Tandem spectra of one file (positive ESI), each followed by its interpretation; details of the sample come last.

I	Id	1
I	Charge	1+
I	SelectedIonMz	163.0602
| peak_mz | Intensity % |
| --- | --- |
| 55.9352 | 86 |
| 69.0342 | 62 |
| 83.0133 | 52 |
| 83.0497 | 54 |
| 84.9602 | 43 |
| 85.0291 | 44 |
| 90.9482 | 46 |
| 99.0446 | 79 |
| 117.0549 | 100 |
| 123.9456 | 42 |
Ion formula C6H11O5+; adduct and structure open. tR 225 s.

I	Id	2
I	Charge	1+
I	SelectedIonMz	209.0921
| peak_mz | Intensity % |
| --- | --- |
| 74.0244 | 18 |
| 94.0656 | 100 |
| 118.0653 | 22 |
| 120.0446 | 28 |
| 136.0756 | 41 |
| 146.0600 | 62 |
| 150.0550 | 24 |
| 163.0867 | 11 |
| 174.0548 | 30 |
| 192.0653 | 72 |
Neutral formula C10H12N2O3 ([M+H]+); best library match Kynurenine, SMILES Nc1ccccc1C(=O)CC(N)C(=O)O. tR 265 s.

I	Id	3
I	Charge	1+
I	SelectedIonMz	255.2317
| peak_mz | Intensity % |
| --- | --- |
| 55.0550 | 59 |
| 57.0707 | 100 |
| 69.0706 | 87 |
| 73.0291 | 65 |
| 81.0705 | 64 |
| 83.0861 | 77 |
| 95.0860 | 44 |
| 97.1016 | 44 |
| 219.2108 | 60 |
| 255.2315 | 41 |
Ion formula C16H31O2+; adduct and structure open. tR 273 s.

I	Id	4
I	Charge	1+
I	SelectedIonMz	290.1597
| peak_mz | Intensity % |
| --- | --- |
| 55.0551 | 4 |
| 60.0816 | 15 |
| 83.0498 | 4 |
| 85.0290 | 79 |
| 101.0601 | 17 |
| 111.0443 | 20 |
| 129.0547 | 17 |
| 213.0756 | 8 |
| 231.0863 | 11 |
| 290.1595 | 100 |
CAR 6:1;O2, C13H23NO6, [M+H]+ (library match). tR 281 s.

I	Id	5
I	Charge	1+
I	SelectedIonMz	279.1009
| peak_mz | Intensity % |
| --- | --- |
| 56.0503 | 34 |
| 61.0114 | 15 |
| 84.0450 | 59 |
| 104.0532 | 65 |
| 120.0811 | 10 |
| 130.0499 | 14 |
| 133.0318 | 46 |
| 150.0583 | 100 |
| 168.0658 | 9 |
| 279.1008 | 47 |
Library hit: gamma-Glutamylmethionine; C10H18N2O5S; [M+H]+; CSCCC(N=C(O)CCC(N)C(=O)O)C(=O)O. tR 281 s.

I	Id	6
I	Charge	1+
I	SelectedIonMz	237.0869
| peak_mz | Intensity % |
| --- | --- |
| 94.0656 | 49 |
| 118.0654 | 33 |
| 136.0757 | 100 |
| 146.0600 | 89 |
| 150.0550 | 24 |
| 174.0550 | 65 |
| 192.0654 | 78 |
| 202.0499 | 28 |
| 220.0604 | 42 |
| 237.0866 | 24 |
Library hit: Formylkynurenine; C11H12N2O4; [M+H]+; NC(CC(=O)c1ccccc1NC=O)C(=O)O. tR 282 s.

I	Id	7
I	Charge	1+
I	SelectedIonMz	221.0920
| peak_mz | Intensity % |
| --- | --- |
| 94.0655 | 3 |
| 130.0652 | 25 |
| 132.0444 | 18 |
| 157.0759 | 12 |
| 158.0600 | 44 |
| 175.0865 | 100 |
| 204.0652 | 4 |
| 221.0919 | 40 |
Ion C11H13N2O3+, likely [M+H]+ of C11H12N2O3; structure open. Likely class: Indoles and derivatives. tR 282 s.
Possible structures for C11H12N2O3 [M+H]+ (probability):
Oxindolylalanine, NC(CC1C(=O)Nc2ccccc21)C(=O)O: 0.38
O=C(O)C1CC2c3ccccc3NOC2N1: 0.04
2-(3-amino-2-oxo-3,4-dihydro-1H-quinolin-4-yl)acetic acid, NC1C(=O)Nc2ccccc2C1CC(=O)O: 0.04
O=C(O)C1CC2(O)c3ccccc3NC2N1: 0.03
not listed: 0.51

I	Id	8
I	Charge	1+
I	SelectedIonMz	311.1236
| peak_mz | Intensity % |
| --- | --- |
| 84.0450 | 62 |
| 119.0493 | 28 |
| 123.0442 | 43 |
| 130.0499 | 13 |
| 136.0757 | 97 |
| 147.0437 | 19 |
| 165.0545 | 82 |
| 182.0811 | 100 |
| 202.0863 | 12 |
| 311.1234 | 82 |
[M+H]+, C14H18N2O6, NC(CCC(O)=NC(Cc1ccc(O)cc1)C(=O)O)C(=O)O, Glutamyltyrosine [level 2]. tR 283 s.

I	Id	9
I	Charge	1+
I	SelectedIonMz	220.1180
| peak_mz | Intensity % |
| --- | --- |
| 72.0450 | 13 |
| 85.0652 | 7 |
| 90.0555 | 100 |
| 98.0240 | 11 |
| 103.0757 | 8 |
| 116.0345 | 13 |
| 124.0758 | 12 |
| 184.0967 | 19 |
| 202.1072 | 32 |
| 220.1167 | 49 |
[M+H]+ of pantothenic acid (C9H17NO5); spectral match. CC(C)(CO)C(O)C(=O)NCCC(=O)O. tR 286 s.

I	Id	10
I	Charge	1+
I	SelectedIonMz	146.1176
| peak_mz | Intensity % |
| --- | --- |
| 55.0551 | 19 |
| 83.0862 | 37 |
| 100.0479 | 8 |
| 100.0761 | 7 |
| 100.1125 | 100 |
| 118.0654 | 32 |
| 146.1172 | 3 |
Ion formula C7H16NO2+; adduct and structure open. tR 286 s.

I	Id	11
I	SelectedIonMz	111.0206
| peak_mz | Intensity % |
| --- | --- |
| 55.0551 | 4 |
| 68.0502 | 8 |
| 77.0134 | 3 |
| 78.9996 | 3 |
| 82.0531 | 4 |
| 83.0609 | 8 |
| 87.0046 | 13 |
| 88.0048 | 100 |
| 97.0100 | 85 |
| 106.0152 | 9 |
No confident match or formula. tR 287 s.

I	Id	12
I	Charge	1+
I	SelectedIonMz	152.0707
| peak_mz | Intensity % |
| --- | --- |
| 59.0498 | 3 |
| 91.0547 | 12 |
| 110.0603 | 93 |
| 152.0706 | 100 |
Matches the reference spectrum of Acetaminophen. Formula C8H9NO2, ion [M+H]+, structure CC(=O)Nc1ccc(O)cc1. Alternative with the same formula: 3-Acetamidophenol (CC(=O)Nc1cccc(O)c1). tR 288 s.

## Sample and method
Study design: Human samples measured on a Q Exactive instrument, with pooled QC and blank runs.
Run details: run type: pooled QC; method: Q Exactive
Project: data grenoble-08-06-2020-blabla
Keywords: chu
Repository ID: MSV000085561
